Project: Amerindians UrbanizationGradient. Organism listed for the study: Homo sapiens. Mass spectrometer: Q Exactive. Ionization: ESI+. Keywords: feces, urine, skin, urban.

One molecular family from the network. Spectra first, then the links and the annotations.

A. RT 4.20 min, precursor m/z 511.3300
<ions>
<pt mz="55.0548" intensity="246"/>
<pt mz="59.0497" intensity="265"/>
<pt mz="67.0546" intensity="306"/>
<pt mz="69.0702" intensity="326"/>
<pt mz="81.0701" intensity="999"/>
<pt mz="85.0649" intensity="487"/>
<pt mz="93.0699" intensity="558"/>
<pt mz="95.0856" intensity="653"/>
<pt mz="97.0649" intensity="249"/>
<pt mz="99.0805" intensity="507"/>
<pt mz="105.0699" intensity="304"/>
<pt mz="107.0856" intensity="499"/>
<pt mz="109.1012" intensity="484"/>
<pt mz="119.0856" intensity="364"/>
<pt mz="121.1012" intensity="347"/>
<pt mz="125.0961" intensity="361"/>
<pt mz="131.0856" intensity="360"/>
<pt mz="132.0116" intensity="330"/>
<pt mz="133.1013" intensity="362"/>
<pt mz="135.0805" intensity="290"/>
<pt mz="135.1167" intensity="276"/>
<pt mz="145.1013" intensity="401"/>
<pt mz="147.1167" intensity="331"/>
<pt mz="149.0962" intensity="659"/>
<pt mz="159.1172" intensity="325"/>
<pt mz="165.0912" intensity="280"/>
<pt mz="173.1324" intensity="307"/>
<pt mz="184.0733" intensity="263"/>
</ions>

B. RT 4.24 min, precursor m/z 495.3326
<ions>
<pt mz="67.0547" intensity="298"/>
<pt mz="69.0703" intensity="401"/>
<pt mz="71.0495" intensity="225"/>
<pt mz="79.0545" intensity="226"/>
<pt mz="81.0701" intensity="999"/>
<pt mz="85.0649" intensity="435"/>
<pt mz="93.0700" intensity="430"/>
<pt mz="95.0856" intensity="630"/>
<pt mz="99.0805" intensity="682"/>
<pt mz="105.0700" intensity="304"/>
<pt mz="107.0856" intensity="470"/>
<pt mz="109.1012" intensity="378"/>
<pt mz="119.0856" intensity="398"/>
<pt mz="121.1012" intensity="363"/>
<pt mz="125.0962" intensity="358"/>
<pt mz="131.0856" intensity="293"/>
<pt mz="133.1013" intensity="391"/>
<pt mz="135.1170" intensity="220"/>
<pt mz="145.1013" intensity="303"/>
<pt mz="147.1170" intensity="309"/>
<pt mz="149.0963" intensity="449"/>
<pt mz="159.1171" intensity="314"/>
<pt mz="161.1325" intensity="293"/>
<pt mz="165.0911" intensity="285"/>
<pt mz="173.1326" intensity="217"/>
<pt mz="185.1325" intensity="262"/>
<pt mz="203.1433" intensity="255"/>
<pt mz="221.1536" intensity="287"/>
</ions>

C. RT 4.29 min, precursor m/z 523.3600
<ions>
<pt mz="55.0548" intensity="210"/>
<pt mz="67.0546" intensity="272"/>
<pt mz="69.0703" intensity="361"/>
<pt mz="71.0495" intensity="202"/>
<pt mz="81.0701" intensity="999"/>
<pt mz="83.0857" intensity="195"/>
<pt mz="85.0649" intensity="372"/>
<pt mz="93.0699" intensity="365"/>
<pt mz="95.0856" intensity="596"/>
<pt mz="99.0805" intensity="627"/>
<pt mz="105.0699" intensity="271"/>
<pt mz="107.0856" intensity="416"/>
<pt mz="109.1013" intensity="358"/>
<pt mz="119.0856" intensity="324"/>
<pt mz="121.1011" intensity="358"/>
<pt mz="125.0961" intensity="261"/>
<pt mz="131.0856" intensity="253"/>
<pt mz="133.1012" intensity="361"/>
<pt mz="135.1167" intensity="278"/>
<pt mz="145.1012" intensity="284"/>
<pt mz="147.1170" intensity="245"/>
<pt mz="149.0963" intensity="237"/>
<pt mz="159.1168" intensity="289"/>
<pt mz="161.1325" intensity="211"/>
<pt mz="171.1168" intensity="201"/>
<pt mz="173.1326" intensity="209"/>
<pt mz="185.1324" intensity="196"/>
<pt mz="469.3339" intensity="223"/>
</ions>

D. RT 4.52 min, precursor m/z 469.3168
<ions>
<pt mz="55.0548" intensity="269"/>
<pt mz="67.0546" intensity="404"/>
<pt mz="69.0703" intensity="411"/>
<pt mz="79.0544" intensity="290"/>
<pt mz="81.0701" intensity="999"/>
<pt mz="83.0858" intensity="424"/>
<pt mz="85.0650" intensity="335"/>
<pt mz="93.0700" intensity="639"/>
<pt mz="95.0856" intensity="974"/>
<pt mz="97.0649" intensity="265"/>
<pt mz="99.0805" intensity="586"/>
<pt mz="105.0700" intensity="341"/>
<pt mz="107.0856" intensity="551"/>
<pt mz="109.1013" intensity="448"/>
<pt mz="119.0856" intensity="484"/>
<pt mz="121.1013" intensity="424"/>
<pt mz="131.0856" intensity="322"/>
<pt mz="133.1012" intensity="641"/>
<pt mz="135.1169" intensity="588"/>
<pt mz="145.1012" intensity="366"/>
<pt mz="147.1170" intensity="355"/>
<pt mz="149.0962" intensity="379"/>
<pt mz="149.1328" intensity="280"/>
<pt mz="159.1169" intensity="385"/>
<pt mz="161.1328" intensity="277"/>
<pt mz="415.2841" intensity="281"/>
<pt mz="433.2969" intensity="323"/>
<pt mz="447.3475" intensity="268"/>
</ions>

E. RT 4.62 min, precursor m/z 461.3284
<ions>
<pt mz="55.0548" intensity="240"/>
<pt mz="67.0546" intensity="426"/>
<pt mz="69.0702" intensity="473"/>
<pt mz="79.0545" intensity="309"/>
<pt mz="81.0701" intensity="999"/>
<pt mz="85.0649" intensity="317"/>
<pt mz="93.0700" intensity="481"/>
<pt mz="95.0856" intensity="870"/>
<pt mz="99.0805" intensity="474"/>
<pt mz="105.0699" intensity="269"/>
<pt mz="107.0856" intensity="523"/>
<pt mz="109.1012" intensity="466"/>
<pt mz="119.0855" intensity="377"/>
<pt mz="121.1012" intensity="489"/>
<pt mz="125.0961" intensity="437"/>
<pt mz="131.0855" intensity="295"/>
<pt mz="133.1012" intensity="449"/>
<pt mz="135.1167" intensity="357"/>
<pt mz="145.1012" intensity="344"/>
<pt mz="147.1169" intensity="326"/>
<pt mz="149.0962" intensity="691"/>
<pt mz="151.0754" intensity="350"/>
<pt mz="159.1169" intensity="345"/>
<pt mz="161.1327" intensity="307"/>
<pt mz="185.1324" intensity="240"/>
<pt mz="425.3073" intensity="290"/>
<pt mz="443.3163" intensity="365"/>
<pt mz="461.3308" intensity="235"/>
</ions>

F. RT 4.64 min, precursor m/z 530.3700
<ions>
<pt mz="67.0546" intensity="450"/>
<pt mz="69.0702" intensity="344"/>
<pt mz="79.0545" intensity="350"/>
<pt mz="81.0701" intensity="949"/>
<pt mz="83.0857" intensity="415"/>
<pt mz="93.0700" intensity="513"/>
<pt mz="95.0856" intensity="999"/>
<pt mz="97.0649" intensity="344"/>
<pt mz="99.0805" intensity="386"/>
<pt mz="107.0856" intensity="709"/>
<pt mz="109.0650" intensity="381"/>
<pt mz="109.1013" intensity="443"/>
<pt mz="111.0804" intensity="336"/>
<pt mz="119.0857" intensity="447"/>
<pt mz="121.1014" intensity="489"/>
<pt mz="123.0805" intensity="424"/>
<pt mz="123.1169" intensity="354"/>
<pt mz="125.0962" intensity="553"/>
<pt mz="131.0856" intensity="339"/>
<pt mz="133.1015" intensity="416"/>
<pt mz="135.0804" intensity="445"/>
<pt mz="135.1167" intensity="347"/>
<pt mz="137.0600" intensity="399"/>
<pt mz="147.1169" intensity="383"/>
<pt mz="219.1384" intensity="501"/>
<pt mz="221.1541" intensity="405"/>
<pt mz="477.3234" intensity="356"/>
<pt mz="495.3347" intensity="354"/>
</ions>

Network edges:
A - B: 15.9974 (+O)
F - A: 19.0400 (+H5N)
C - B: 28.0274 (+C2H4)
B - E: 34.0042 (+H2O2)
B - D: 26.0157 (+C2H2)

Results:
A: C28H46O8, [M+H]+: CC(CC(O)C(C)(O)C1CCC2(O)C3=CC(=O)C4CC(O)C(O)CC4(C)C3CCC12C)C(C)(O)CO or an isomer (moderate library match).
B: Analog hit: carbenoxolone | CC1(C(=O)O)CCC2(C)CCC3(C)C(=CC(=O)C4C5(C)CCC(OC(=O)CCC(=O)O)C(C)(C)C5CCC43C)C2C1 | [M+H]+ | delta -76.0313 | -C6H4. Ion C28H47O7+, neutral C28H46O7. The formula is firmer than the structure.
F: Tentative composition C28H52NO8+.
C: Level 3: related to the [M+H]+ ion of 2alpha,3beta,12alpha,21,24(R),25-Hexahydroxylanost-8-ene, CC(C)(O)C(O)CCC(CO)C1CCC2(C)C3=C(CC(O)C12C)C1(C)CC(O)C(O)C(C)(C)C1CC3, with +O -H2 (+13.9793 Da). Formula C30H50O7, [M+H]+. The link is tentative.
E: Level 3: related to the [M+H-H2O]+ ion of alisol A 24-acetate, CC(=O)OC(C(O)CC(C)C1=C2CC(O)C3C4(C)CCC(=O)C(C)(C)C4CCC3(C)C2(C)CC1)C(C)(C)O, with -C4H6 (-54.0470 Da). That gives C28H45O5+. Treat the relationship as a lead only.
D: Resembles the [M+H]+ spectrum of Ecdysterone (CC(C)(O)CCC(O)C(C)(O)C1CCC2(O)C3=CC(=O)C4CC(O)C(O)CC4(C)C3CCC12C, m/z 481.3160); the precursor differs by -C. That gives C26H44O7 ([M+H]+). The formula is firmer than the structure.
